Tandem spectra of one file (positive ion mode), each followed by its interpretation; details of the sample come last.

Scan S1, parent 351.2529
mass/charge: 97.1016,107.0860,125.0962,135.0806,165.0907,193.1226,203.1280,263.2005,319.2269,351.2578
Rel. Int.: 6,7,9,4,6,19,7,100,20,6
annotation: C7H13+,C8H11+,C8H13O+,C9H11O+,C10H13O2+,C12H17O2+,C10H19O4+,C17H27O2+ (C4H8O2 lost),C20H31O3+ (CH4O lost),precursor
ID: Ion formula C21H35O4+; adduct and structure open. Observed at 672 s.

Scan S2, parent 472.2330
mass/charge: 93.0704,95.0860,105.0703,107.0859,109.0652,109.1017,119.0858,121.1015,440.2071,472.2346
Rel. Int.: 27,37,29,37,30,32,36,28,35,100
annotation: C7H9+,C7H11+,C8H9+,C8H11+,C7H9O+,C8H13+,C9H11+,C9H13+,C25H30NO6+ (CH4O lost),precursor
ID: Best ion formula, uncertain: C26H34NO7+. Observed at 606 s.

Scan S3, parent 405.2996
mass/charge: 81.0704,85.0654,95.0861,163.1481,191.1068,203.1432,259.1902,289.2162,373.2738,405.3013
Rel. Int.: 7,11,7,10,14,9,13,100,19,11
annotation: C6H9+,C5H9O+,C7H11+,C12H19+,C12H15O2+,C14H19O+,C14H27O4+,C19H29O2+,C24H37O3+ (CH4O lost),precursor
ID: Likely formula C25H40O4 ([M+H]+, ion C25H41O4+). Observed at 707 s.

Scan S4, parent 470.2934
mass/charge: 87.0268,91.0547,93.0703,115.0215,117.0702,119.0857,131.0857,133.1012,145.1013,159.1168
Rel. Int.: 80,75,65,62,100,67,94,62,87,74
annotation: C4H7S+,C7H7+,C7H9+,C5H7OS+,C9H9+,C9H11+,C10H11+,C10H13+,C11H13+,C12H15+
ID: Best ion formula, uncertain: C25H44NO5S+. Observed at 658 s.

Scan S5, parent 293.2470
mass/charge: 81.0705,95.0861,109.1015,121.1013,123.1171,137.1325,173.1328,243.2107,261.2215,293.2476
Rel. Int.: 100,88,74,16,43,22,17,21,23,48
annotation: C6H9+,C7H11+,C8H13+,C9H13+,C9H15+,C10H17+,-,C18H27+ (CH6O2 lost),C18H29O+ (CH4O lost),precursor
ID: Likely formula C19H32O2 ([M+H]+, ion C19H33O2+). Class: Fatty Acyls. Observed at 682 s.

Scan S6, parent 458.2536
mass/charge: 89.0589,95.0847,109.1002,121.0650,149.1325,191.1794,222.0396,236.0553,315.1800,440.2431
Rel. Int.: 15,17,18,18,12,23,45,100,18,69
annotation: -,-,-,C8H9O+,C11H17+,C14H23+,C10H8NO5+,C11H10NO5+,C16H27O6+,C26H34NO5+ (H2O lost)
ID: Ion formula C26H36NO6+; adduct and structure open. Observed at 644 s.

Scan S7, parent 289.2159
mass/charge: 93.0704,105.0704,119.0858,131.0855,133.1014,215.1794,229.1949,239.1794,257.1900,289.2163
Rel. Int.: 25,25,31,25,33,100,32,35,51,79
annotation: C7H9+,C8H9+,C9H11+,C10H11+,C10H13+,C16H23+ (C3H6O2 lost),C17H25+ (C2H4O2 lost),C18H23+ (CH6O2 lost),C18H25O+ (CH4O lost),precursor
ID: Ion formula C19H29O2+; adduct and structure open. Observed at 663 s.

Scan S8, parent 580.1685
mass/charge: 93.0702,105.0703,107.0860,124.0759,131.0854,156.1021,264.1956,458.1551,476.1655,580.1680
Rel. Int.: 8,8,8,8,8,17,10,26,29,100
annotation: C7H9+,C8H9+,C8H11+,C7H10NO+,C10H11+,C8H14NO2+,-,-,-,precursor
ID: Formula only (level 4): C25H25ClF3N7O4, [M+H]+. Observed at 578 s.

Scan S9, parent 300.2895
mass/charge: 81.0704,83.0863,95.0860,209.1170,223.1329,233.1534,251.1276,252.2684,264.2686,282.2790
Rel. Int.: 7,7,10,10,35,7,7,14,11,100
annotation: C6H9+,C6H11+,C7H11+,-,-,-,-,C17H34N+ (CH4O2 lost),C18H34N+ (2 H2O lost),C18H36NO+ (H2O lost)
ID: Ion formula C18H38NO2+; adduct and structure open. Observed at 591 s.

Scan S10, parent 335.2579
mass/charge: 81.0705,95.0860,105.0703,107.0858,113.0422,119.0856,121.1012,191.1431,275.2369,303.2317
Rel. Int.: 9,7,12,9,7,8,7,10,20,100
annotation: C6H9+,C7H11+,C8H9+,C8H11+,-,C9H11+,C9H13+,C13H19O+,C19H31O+ (C2H4O2 lost),C20H31O2+ (CH4O lost)
ID: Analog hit: 6-Oxocativic acid | CC1=CC(=O)C2C(C)(C)CCCC2(C)C1CCC(C)CC(=O)O | [M+H]+ | delta +14.0157 | +CH2. So [M+H]+ of C21H34O3. The link is tentative. Observed at 660 s.

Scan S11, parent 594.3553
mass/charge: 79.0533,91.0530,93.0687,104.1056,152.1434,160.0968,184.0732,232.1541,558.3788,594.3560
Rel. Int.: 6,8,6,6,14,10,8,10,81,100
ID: Unknown. Observed at 632 s.

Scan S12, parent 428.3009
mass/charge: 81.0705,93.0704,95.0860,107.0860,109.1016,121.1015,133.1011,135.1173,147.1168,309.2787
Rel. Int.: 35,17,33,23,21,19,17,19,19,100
annotation: C6H9+,C7H9+,C7H11+,C8H11+,C8H13+,C9H13+,C10H13+,C10H15+,C11H15+,C20H37O2+
ID: Ion formula C23H42NO6+; adduct and structure open. Observed at 627 s.

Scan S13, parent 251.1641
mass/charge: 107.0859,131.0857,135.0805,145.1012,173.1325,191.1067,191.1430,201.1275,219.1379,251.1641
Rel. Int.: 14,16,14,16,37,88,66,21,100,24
annotation: C8H11+,C10H11+,C9H11O+,C11H13+,C13H17+ (C2H6O3 lost),C12H15O2+ (C3H8O lost),C13H19O+ (C2H4O2 lost),C14H17O+ (CH6O2 lost),C14H19O2+ (CH4O lost),precursor
ID: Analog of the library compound (CC(C(=O)O)=C1CCC2(C)CCC(=O)C(C)C2C1=O); mass difference -13.9793, +H2 -O. So [M+H]+ of C15H22O3. Suggests a carbonyl reduced to CH2. The scaffold is a hypothesis. Observed at 579 s.

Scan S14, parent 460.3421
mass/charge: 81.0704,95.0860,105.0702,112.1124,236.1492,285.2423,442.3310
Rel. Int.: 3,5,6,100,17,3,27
annotation: -,C7H11+,C8H9+,C7H14N+,-,-,-
ID: Ion formula C28H46NO4+; adduct and structure open. Observed at 607 s.

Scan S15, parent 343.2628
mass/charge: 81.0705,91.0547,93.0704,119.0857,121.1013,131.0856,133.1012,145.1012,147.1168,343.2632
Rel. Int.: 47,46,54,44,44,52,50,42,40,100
annotation: C6H9+,C7H7+,C7H9+,C9H11+,C9H13+,C10H11+,C10H13+,C11H13+,C11H15+,precursor
ID: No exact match. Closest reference: FA 22:6 ([M+H]+ 329.2475), shifted by +14.0157 (+CH2). Ion C23H35O2+, neutral C23H34O2. Reads as one more CH2 (methylated form or homolog). The formula is firmer than the structure. Observed at 680 s.

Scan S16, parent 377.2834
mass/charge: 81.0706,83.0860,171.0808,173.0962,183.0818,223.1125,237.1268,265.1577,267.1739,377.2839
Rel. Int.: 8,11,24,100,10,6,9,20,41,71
annotation: C6H9+,C6H11+,C12H11O+,C12H13O+,C13H11O+,C16H15O+,-,-,-,precursor
ID: Ion formula C27H37O+; adduct and structure open. Observed at 723 s.

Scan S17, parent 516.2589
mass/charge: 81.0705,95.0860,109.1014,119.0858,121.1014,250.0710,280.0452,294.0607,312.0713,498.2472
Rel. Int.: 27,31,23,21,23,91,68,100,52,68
annotation: C6H9+,C7H11+,C8H13+,C9H11+,C9H13+,C12H12NO5+,C12H10NO7+,C13H12NO7+,C13H14NO8+,-
ID: Ion formula C28H38NO8+; adduct and structure open. Observed at 637 s.

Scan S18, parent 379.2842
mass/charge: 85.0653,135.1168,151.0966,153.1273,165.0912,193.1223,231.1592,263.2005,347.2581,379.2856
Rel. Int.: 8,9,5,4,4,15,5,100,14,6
annotation: C5H9O+,C10H15+,C6H15O4+,C10H17O+,C10H13O2+,C12H17O2+,C12H23O4+,C17H27O2+,C22H35O3+ (CH4O lost),precursor
ID: Ion formula C23H39O4+; adduct and structure open. Observed at 689 s.

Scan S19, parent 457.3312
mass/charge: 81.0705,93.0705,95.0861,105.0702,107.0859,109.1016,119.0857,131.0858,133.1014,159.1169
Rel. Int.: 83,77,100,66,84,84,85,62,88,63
annotation: C6H9+,C7H9+,C7H11+,C8H9+,C8H11+,C8H13+,C9H11+,C10H11+,C10H13+,C12H15+
ID: Ion formula C29H45O4+; adduct and structure open. Observed at 638 s.

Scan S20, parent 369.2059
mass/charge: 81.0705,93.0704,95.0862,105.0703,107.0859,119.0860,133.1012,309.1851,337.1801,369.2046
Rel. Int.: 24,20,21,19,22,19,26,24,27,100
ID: Not annotated. Observed at 636 s.

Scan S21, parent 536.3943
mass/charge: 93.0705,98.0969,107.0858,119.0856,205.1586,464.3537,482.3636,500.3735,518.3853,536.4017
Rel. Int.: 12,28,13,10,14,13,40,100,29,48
annotation: C7H9+,C6H12N+,C8H11+,C9H11+,C14H21O+,C31H46NO2+ (H8O4 lost),C31H48NO3+ (3 H2O lost),C31H50NO4+ (2 H2O lost),C31H52NO5+ (H2O lost),precursor
ID: Likely formula C31H53NO6 ([M+H]+, ion C31H54NO6+). Observed at 577 s.

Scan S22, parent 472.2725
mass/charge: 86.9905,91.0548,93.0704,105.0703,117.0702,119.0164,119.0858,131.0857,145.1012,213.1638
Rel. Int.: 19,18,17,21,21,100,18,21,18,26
annotation: C3H3OS+,C7H7+,C7H9+,C8H9+,C9H9+,C4H7O2S+,C9H11+,C10H11+,C11H13+,C16H21+
ID: Likely formula C24H38O6S ([M+NH4]+, ion C24H42NO6S+). Observed at 630 s.

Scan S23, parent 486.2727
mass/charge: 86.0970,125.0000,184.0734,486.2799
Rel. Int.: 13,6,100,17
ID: Unassigned. Observed at 608 s.

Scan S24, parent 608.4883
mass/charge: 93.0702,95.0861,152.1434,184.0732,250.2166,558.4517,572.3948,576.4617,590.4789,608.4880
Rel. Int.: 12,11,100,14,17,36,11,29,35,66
annotation: C7H9+,C7H11+,C10H18N+,C9H12O4+•,C16H28NO+,C35H60NO4+ (CH6O2 lost),-,-,C36H64NO5+ (H2O lost),precursor
ID: Best ion formula, uncertain: C36H66NO6+. Observed at 583 s.

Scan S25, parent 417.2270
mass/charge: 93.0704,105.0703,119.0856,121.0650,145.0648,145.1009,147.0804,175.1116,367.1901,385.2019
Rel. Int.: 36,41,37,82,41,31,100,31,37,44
annotation: C7H9+,C8H9+,C9H11+,C8H9O+,C10H9O+,C11H13+,C10H11O+,C12H15O+,-,C23H29O5+ (CH4O lost)
ID: Ion formula C24H33O6+; adduct and structure open. Observed at 590 s.

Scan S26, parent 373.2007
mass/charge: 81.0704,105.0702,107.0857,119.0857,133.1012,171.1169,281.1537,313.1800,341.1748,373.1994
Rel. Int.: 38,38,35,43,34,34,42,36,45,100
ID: Unknown. Observed at 614 s.

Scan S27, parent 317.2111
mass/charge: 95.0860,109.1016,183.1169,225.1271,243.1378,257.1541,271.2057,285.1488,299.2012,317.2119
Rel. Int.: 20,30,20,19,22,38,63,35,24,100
annotation: C7H11+,C8H13+,C14H15+,-,C16H19O2+ (C4H10O lost),C17H21O2+ (C3H8O lost),C19H27O+ (CH2O2 lost),-,C20H27O2+ (H2O lost),precursor
ID: Ion formula C20H29O3+; adduct and structure open. Observed at 613 s.

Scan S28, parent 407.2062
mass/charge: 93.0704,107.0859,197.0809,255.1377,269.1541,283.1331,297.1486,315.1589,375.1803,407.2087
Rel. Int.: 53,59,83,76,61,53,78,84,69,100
annotation: C7H9+,C8H11+,C10H13O4+,-,C18H21O2+,-,C19H21O3+,C19H23O4+ (C3H8O3 lost),C21H27O6+ (CH4O lost),precursor
ID: Likely formula C22H30O7 ([M+H]+, ion C22H31O7+). Observed at 581 s.

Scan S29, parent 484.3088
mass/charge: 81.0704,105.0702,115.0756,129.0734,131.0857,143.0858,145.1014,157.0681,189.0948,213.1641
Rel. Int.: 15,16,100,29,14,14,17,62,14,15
annotation: C6H9+,C8H9+,C6H11O2+,C7H13S+,C10H11+,C11H11+,C11H13+,C8H13OS+,C9H17O2S+,C16H21+
ID: Best ion formula, uncertain: C26H46NO5S+. Observed at 659 s.

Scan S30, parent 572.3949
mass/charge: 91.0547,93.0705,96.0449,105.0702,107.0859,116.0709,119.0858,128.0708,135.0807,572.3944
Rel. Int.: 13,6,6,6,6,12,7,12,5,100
annotation: C7H7+,C7H9+,C5H6NO+,C8H9+,C8H11+,C5H10NO2+,C9H11+,C6H10NO2+,C9H11O+,precursor
ID: Ion formula C34H54NO6+; adduct and structure open. Observed at 593 s.

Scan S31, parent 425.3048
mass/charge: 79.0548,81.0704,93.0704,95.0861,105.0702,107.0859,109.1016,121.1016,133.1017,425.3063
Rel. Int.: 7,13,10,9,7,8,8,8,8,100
annotation: C6H7+,C6H9+,C7H9+,C7H11+,C8H9+,C8H11+,C8H13+,C9H13+,C10H13+,precursor
ID: Ion formula C28H41O3+; adduct and structure open. Observed at 658 s.

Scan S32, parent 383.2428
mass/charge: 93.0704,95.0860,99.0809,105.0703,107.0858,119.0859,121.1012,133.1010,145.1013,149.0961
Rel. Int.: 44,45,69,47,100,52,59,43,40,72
annotation: C7H9+,C7H11+,C6H11O+,C8H9+,C8H11+,C9H11+,C9H13+,C10H13+,C11H13+,C10H13O+
ID: Ion formula C21H35O6+; adduct and structure open. Observed at 603 s.

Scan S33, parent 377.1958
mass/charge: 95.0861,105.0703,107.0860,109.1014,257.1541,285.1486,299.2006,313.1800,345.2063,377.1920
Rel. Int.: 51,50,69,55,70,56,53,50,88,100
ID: No annotation. Observed at 611 s.

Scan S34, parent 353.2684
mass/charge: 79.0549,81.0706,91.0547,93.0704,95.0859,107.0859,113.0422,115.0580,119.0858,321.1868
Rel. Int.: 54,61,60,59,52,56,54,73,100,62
annotation: C6H7+,C6H9+,C7H7+,C7H9+,C7H11+,C8H11+,-,-,C9H11+,-
ID: Likely formula C21H36O4 ([M+H]+, ion C21H37O4+). Observed at 644 s.

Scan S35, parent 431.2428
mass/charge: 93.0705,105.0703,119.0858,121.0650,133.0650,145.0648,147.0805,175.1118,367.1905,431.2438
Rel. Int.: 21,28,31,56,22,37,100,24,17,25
annotation: C7H9+,C8H9+,C9H11+,C8H9O+,C9H9O+,C10H9O+,C10H11O+,C12H15O+,C23H27O4+ (C2H8O2 lost),precursor
ID: Ion formula C25H35O6+; adduct and structure open. Observed at 634 s.

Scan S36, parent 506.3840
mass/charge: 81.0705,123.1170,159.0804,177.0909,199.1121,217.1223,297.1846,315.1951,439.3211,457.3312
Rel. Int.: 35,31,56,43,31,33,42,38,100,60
annotation: C6H9+,C9H15+,C11H11O+,C11H13O2+,C14H15O+,C14H17O2+,-,-,C29H43O3+ (CH9NO2 lost),C29H45O4+ (CH7NO lost)
ID: Likely formula C30H48O5 ([M+NH4]+, ion C30H52NO5+). Observed at 637 s.

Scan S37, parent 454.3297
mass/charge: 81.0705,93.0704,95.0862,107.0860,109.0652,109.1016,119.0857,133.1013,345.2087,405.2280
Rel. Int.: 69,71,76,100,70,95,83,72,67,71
annotation: C6H9+,C7H9+,C7H11+,C8H11+,C7H9O+,C8H13+,C9H11+,C10H13+,-,-
ID: Ion formula C29H44NO3+; adduct and structure open. Observed at 626 s.

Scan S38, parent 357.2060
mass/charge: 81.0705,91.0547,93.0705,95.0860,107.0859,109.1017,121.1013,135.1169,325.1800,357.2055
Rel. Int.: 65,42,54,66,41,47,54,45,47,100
annotation: C6H9+,C7H7+,C7H9+,C7H11+,C8H11+,C8H13+,C9H13+,C10H15+,C21H25O3+ (CH4O lost),precursor
ID: Ion formula C22H29O4+; adduct and structure open. Observed at 641 s.
Candidates for C22H30O5 [M+H-H2O]+, with the chance of each: Cicaprost, CCC#CCC(C)C(O)C#CC1C(O)CC2CC(=CCOCC(=O)O)CC21 0.16; other 0.84

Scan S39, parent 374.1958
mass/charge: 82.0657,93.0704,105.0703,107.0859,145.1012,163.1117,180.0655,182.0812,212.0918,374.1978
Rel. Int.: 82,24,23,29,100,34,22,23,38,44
annotation: C5H8N+,C7H9+,C8H9+,C8H11+,C11H13+,C11H15O+,C9H10NO3+,C9H12NO3+,C10H14NO4+,precursor
ID: Ion formula C21H28NO5+; adduct and structure open. Observed at 587 s.

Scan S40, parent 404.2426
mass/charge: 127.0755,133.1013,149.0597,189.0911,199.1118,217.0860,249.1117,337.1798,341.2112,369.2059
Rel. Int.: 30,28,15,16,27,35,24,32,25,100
annotation: C7H11O2+,C10H13+,C9H9O2+,C12H13O2+,C14H15O+,C13H13O3+,-,C22H25O3+ (CH9NO2 lost),C22H29O3+ (CH5NO2 lost),C23H29O4+ (H2O + NH3 lost)
ID: Likely formula C23H30O5 ([M+NH4]+, ion C23H34NO5+). Observed at 636 s.

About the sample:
Source given for the study: environmental samples
Mass spectrometer: Q Exactive
Run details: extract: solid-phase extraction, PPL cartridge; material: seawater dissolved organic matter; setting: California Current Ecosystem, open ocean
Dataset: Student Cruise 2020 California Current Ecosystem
